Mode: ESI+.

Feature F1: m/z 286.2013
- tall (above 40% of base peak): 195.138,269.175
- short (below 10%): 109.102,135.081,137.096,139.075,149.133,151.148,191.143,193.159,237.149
The ion is C15H28NO4+. It comes off at 589 s.
Annotated peaks: m/z 269.175 C15H25O4+; m/z 237.149 C14H21O3+; m/z 195.138 C12H19O2+; m/z 193.159 C13H21O+; m/z 191.143 C13H19O+; m/z 151.148 C11H19+; m/z 149.133 C11H17+; m/z 139.075 C8H11O2+; m/z 137.096 C9H13O+; m/z 135.081 C9H11O+; m/z 109.102 C8H13+

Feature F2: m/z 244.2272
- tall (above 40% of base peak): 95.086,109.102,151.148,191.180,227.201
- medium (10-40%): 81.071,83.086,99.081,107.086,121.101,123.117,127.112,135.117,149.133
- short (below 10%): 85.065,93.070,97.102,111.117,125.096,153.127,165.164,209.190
The ion is C14H30NO2+. It comes off at 583 s.
Annotated peaks: m/z 227.201 C14H27O2+; m/z 209.190 C14H25O+; m/z 191.180 C14H23+; m/z 165.164 C12H21+; m/z 151.148 C11H19+; m/z 149.133 C11H17+; m/z 127.112 C8H15O+; m/z 125.096 C8H13O+; m/z 123.117 C9H15+; m/z 121.101 C9H13+; m/z 111.117 C8H15+; m/z 109.102 C8H13+; m/z 107.086 C8H11+; m/z 99.081 C6H11O+; m/z 97.102 C7H13+; m/z 95.086 C7H11+; m/z 93.070 C7H9+; m/z 85.065 C5H9O+; m/z 83.086 C6H11+; m/z 81.071 C6H9+

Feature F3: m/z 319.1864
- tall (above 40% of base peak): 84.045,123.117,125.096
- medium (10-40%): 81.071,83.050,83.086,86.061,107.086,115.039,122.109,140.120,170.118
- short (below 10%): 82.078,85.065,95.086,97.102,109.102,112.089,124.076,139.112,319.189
The ion is C14H27N2O6+. This ion alone may not settle the call. It comes off at 583 s.
Annotated peaks: m/z 319.189 precursor; m/z 170.118 C9H16NO2+; m/z 139.112 C9H15O+; m/z 125.096 C8H13O+; m/z 124.076 C7H10NO+; m/z 123.117 C9H15+; m/z 115.039 C5H7O3+; m/z 109.102 C8H13+; m/z 107.086 C8H11+; m/z 97.102 C7H13+; m/z 95.086 C7H11+; m/z 86.061 C4H8NO+; m/z 85.065 C5H9O+; m/z 84.045 C4H6NO+; m/z 83.086 C6H11+; m/z 83.050 C5H7O+; m/z 81.071 C6H9+

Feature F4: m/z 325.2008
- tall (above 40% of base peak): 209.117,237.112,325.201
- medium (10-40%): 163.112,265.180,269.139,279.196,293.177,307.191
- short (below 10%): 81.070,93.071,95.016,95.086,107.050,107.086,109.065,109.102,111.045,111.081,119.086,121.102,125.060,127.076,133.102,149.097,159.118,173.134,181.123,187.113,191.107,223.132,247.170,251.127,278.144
The ion is C18H29O5+. It comes off at 584 s.
Annotated peaks: m/z 325.201 precursor; m/z 307.191 C18H27O4+; m/z 279.196 C17H27O3+; m/z 269.139 C14H21O5+; m/z 265.180 C16H25O3+; m/z 247.170 C16H23O2+; m/z 237.112 C13H17O4+; m/z 209.117 C12H17O3+; m/z 191.107 C12H15O2+; m/z 181.123 C11H17O2+; m/z 173.134 C13H17+; m/z 163.112 C11H15O+; m/z 159.118 C12H15+; m/z 149.097 C10H13O+; m/z 133.102 C10H13+; m/z 127.076 C7H11O2+; m/z 125.060 C7H9O2+; m/z 121.102 C9H13+; m/z 119.086 C9H11+; m/z 111.081 C7H11O+; m/z 111.045 C6H7O2+; m/z 109.102 C8H13+; m/z 109.065 C7H9O+; m/z 107.086 C8H11+; m/z 107.050 C7H7O+; m/z 95.086 C7H11+; m/z 93.071 C7H9+; m/z 81.070 C6H9+

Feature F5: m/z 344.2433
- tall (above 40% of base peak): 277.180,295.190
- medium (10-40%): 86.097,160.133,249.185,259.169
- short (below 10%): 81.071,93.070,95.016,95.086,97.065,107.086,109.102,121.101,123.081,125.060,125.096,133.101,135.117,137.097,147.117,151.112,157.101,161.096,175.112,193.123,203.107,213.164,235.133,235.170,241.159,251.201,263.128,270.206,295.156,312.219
The ion is C18H34NO5+. It comes off at 582 s.
Annotated peaks: m/z 312.219 C17H30NO4+; m/z 295.190 C17H27O4+; m/z 277.180 C17H25O3+; m/z 270.206 C15H28NO3+; m/z 259.169 C17H23O2+; m/z 251.201 C16H27O2+; m/z 249.185 C16H25O2+; m/z 241.159 C17H21O+; m/z 235.170 C15H23O2+; m/z 213.164 C16H21+; m/z 175.112 C12H15O+; m/z 161.096 C11H13O+; m/z 160.133 C8H18NO2+; m/z 157.101 C12H13+; m/z 151.112 C10H15O+; m/z 147.117 C11H15+; m/z 137.097 C9H13O+; m/z 135.117 C10H15+; m/z 133.101 C10H13+; m/z 125.096 C8H13O+; m/z 125.060 C7H9O2+; m/z 123.081 C8H11O+; m/z 121.101 C9H13+; m/z 109.102 C8H13+; m/z 107.086 C8H11+; m/z 97.065 C6H9O+; m/z 95.086 C7H11+; m/z 93.070 C7H9+; m/z 81.071 C6H9+

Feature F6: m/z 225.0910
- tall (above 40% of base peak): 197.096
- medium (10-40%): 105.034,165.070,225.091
The ion is C15H13O2+. It comes off at 587 s.
Annotated peaks: m/z 225.091 precursor; m/z 197.096 C14H13O+; m/z 165.070 C13H9+; m/z 105.034 C7H5O+

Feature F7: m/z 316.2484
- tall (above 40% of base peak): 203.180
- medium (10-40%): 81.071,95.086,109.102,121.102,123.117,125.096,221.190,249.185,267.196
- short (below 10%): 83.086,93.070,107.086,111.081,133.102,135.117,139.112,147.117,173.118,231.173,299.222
Ion C17H34NO4+, likely [M+NH4]+ of C17H30O4; structure open. It comes off at 586 s.
Annotated peaks: m/z 299.222 C17H31O4+; m/z 267.196 C16H27O3+; m/z 249.185 C16H25O2+; m/z 221.190 C15H25O+; m/z 203.180 C15H23+; m/z 173.118 C9H17O3+; m/z 147.117 C11H15+; m/z 139.112 C9H15O+; m/z 135.117 C10H15+; m/z 133.102 C10H13+; m/z 125.096 C8H13O+; m/z 123.117 C9H15+; m/z 121.102 C9H13+; m/z 111.081 C7H11O+; m/z 109.102 C8H13+; m/z 107.086 C8H11+; m/z 95.086 C7H11+; m/z 93.070 C7H9+; m/z 83.086 C6H11+; m/z 81.071 C6H9+

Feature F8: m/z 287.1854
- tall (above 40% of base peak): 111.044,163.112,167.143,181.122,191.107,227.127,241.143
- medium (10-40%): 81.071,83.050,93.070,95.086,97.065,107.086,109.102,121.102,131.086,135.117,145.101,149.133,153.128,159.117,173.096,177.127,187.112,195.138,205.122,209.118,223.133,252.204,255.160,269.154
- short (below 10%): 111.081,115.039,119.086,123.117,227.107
Ion C15H27O5+, likely [M+H]+ of C15H26O5; structure open. It comes off at 581 s.
Annotated peaks: m/z 255.160 C14H23O4+; m/z 241.143 C13H21O4+; m/z 223.133 C13H19O3+; m/z 209.118 C12H17O3+; m/z 205.122 C13H17O2+; m/z 195.138 C12H19O2+; m/z 191.107 C12H15O2+; m/z 187.112 C13H15O+; m/z 181.122 C11H17O2+; m/z 177.127 C12H17O+; m/z 173.096 C12H13O+; m/z 167.143 C11H19O+; m/z 159.117 C12H15+; m/z 153.128 C10H17O+; m/z 149.133 C11H17+; m/z 145.101 C11H13+; m/z 135.117 C10H15+; m/z 131.086 C10H11+; m/z 123.117 C9H15+; m/z 121.102 C9H13+; m/z 119.086 C9H11+; m/z 115.039 C5H7O3+; m/z 111.081 C7H11O+; m/z 111.044 C6H7O2+; m/z 109.102 C8H13+; m/z 107.086 C8H11+; m/z 97.065 C6H9O+; m/z 95.086 C7H11+; m/z 93.070 C7H9+; m/z 83.050 C5H7O+; m/z 81.071 C6H9+

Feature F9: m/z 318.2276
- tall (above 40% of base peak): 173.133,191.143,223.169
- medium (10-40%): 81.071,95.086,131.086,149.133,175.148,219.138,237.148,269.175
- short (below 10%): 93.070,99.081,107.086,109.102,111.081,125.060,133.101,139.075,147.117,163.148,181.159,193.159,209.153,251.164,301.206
Ion C16H32NO5+, likely [M+NH4]+ of C16H28O5; structure open. It comes off at 582 s.
Annotated peaks: m/z 269.175 C15H25O4+; m/z 251.164 C15H23O3+; m/z 237.148 C14H21O3+; m/z 223.169 C14H23O2+; m/z 219.138 C14H19O2+; m/z 209.153 C13H21O2+; m/z 193.159 C13H21O+; m/z 191.143 C13H19O+; m/z 181.159 C12H21O+; m/z 175.148 C13H19+; m/z 173.133 C13H17+; m/z 163.148 C12H19+; m/z 149.133 C11H17+; m/z 147.117 C11H15+; m/z 139.075 C8H11O2+; m/z 133.101 C10H13+; m/z 131.086 C10H11+; m/z 125.060 C7H9O2+; m/z 111.081 C7H11O+; m/z 109.102 C8H13+; m/z 107.086 C8H11+; m/z 99.081 C6H11O+; m/z 95.086 C7H11+; m/z 93.070 C7H9+; m/z 81.071 C6H9+

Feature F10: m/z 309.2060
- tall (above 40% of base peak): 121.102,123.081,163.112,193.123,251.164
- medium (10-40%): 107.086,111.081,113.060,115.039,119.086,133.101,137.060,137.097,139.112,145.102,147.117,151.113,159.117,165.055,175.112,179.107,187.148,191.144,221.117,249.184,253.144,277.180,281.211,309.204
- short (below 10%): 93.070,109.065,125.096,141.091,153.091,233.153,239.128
Ion formula probably C18H29O4+. It comes off at 592 s.
Annotated peaks: m/z 309.204 precursor; m/z 277.180 C17H25O3+; m/z 253.144 C14H21O4+; m/z 251.164 C15H23O3+; m/z 239.128 C13H19O4+; m/z 233.153 C15H21O2+; m/z 221.117 C13H17O3+; m/z 193.123 C12H17O2+; m/z 191.144 C13H19O+; m/z 187.148 C14H19+; m/z 179.107 C11H15O2+; m/z 175.112 C12H15O+; m/z 165.055 C9H9O3+; m/z 163.112 C11H15O+; m/z 159.117 C12H15+; m/z 153.091 C9H13O2+; m/z 151.113 C10H15O+; m/z 147.117 C11H15+; m/z 145.102 C11H13+; m/z 141.091 C8H13O2+; m/z 139.112 C9H15O+; m/z 137.097 C9H13O+; m/z 137.060 C8H9O2+; m/z 133.101 C10H13+; m/z 125.096 C8H13O+; m/z 123.081 C8H11O+; m/z 121.102 C9H13+; m/z 119.086 C9H11+; m/z 115.039 C5H7O3+; m/z 113.060 C6H9O2+; m/z 111.081 C7H11O+; m/z 109.065 C7H9O+; m/z 107.086 C8H11+; m/z 93.070 C7H9+

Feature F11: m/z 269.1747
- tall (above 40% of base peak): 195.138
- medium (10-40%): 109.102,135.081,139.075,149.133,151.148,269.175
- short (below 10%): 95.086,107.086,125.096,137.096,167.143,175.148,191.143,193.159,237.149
Ion C15H25O4+, likely [M+H]+ of C15H24O4; structure open. It comes off at 588 s.
Annotated peaks: m/z 269.175 precursor; m/z 237.149 C14H21O3+; m/z 195.138 C12H19O2+; m/z 193.159 C13H21O+; m/z 191.143 C13H19O+; m/z 175.148 C13H19+; m/z 167.143 C11H19O+; m/z 151.148 C11H19+; m/z 149.133 C11H17+; m/z 139.075 C8H11O2+; m/z 137.096 C9H13O+; m/z 135.081 C9H11O+; m/z 125.096 C8H13O+; m/z 109.102 C8H13+; m/z 107.086 C8H11+; m/z 95.086 C7H11+

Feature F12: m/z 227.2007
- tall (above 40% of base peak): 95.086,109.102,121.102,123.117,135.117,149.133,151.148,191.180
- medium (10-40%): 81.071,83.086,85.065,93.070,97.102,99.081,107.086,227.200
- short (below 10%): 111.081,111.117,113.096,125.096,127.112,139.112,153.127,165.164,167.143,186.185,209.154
The ion is C14H27O2+. It comes off at 583 s.
Annotated peaks: m/z 227.200 precursor; m/z 191.180 C14H23+; m/z 167.143 C11H19O+; m/z 165.164 C12H21+; m/z 153.127 C10H17O+; m/z 151.148 C11H19+; m/z 149.133 C11H17+; m/z 139.112 C9H15O+; m/z 127.112 C8H15O+; m/z 125.096 C8H13O+; m/z 123.117 C9H15+; m/z 121.102 C9H13+; m/z 113.096 C7H13O+; m/z 111.117 C8H15+; m/z 111.081 C7H11O+; m/z 109.102 C8H13+; m/z 107.086 C8H11+; m/z 99.081 C6H11O+; m/z 97.102 C7H13+; m/z 95.086 C7H11+; m/z 93.070 C7H9+; m/z 85.065 C5H9O+; m/z 83.086 C6H11+; m/z 81.071 C6H9+

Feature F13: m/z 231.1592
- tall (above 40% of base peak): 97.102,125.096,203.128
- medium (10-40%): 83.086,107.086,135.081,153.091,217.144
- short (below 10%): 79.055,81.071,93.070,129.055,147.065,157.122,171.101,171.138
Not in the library, but it fragments like Azelaic acid (O=C(O)CCCCCCCC(=O)O) offset by +42.0470 = +C3H6. So [M+H]+ of C12H22O4. Treat the relationship as a lead only. It comes off at 588 s.
Annotated peaks: m/z 171.101 C9H15O3+; m/z 153.091 C9H13O2+; m/z 135.081 C9H11O+; m/z 125.096 C8H13O+; m/z 107.086 C8H11+; m/z 97.102 C7H13+; m/z 93.070 C7H9+; m/z 83.086 C6H11+; m/z 81.071 C6H9+; m/z 79.055 C6H7+

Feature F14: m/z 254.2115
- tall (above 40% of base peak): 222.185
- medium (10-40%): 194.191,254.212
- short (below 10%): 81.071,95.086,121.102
The ion is C15H28NO2+. It comes off at 585 s.
Annotated peaks: m/z 254.212 precursor; m/z 222.185 C14H24NO+; m/z 194.191 C13H24N+; m/z 121.102 C9H13+; m/z 95.086 C7H11+; m/z 81.071 C6H9+

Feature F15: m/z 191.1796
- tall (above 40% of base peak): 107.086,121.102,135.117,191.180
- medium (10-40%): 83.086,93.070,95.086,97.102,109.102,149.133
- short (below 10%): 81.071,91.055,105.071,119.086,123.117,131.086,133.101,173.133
The ion is C14H23+. Possibly formed in the source. May be an in-source fragment of F12. It comes off at 582 s.
Annotated peaks: m/z 191.180 precursor; m/z 149.133 C11H17+; m/z 135.117 C10H15+; m/z 133.101 C10H13+; m/z 123.117 C9H15+; m/z 121.102 C9H13+; m/z 119.086 C9H11+; m/z 109.102 C8H13+; m/z 107.086 C8H11+; m/z 105.071 C8H9+; m/z 97.102 C7H13+; m/z 95.086 C7H11+; m/z 93.070 C7H9+; m/z 91.055 C7H7+; m/z 83.086 C6H11+; m/z 81.071 C6H9+

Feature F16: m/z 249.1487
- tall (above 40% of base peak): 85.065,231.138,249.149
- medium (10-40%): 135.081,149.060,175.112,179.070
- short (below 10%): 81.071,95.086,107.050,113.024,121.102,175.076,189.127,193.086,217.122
Ion C15H21O3+, likely [M+H]+ of C15H20O3; structure open. It comes off at 584 s.
Annotated peaks: m/z 249.149 precursor; m/z 231.138 C15H19O2+; m/z 217.122 C14H17O2+; m/z 193.086 C11H13O3+; m/z 189.127 C13H17O+; m/z 179.070 C10H11O3+; m/z 175.112 C12H15O+; m/z 175.076 C11H11O2+; m/z 149.060 C9H9O2+; m/z 135.081 C9H11O+; m/z 121.102 C9H13+; m/z 113.024 C5H5O3+; m/z 107.050 C7H7O+; m/z 95.086 C7H11+; m/z 85.065 C5H9O+; m/z 81.071 C6H9+

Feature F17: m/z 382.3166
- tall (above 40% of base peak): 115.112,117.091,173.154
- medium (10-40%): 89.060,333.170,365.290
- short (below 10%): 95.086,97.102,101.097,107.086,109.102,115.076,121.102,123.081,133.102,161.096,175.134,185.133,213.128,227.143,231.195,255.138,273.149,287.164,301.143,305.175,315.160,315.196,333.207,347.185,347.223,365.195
Ion C19H44NO6+, likely [M+NH4]+ of C19H40O6; structure open. Likely class: Organooxygen compounds. It comes off at 581 s.
Annotated peaks: m/z 365.290 C19H41O6+; m/z 185.133 C14H17+; m/z 175.134 C9H19O3+; m/z 173.154 C10H21O2+; m/z 161.096 C11H13O+; m/z 133.102 C10H13+; m/z 123.081 C8H11O+; m/z 121.102 C9H13+; m/z 117.091 C6H13O2+; m/z 115.112 C7H15O+; m/z 115.076 C6H11O2+; m/z 109.102 C8H13+; m/z 107.086 C8H11+; m/z 101.097 C6H13O+; m/z 97.102 C7H13+; m/z 95.086 C7H11+; m/z 89.060 C4H9O2+

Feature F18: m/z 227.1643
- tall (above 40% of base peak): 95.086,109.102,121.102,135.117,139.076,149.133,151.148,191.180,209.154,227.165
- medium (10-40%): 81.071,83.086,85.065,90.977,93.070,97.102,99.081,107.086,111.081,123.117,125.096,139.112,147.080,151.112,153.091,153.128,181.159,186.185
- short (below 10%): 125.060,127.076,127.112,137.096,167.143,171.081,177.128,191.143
The ion is C13H23O3+. It comes off at 585 s.
Annotated peaks: m/z 227.165 precursor; m/z 209.154 C13H21O2+; m/z 191.143 C13H19O+; m/z 181.159 C12H21O+; m/z 177.128 C12H17O+; m/z 167.143 C11H19O+; m/z 153.128 C10H17O+; m/z 153.091 C9H13O2+; m/z 151.148 C11H19+; m/z 151.112 C10H15O+; m/z 149.133 C11H17+; m/z 147.080 C10H11O+; m/z 139.112 C9H15O+; m/z 139.076 C8H11O2+; m/z 137.096 C9H13O+; m/z 135.117 C10H15+; m/z 127.112 C8H15O+; m/z 127.076 C7H11O2+; m/z 125.096 C8H13O+; m/z 125.060 C7H9O2+; m/z 123.117 C9H15+; m/z 121.102 C9H13+; m/z 111.081 C7H11O+; m/z 109.102 C8H13+; m/z 107.086 C8H11+; m/z 99.081 C6H11O+; m/z 97.102 C7H13+; m/z 95.086 C7H11+; m/z 93.070 C7H9+; m/z 85.065 C5H9O+; m/z 83.086 C6H11+; m/z 81.071 C6H9+

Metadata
Source given for the study: environmental samples
Mass spectrometer: Q Exactive
Preparation in this study: Solid-phase extraction (PPL) of seawater DOM; 2D-LC with first-dimension fractionation, then reversed-phase LC-MS/MS on Q Exactive, acidic and basic conditions.
Method: acidic mobile phase
Setting: surface seawater, pier
Material: seawater dissolved organic matter
Project: 2D-DOM I
Repository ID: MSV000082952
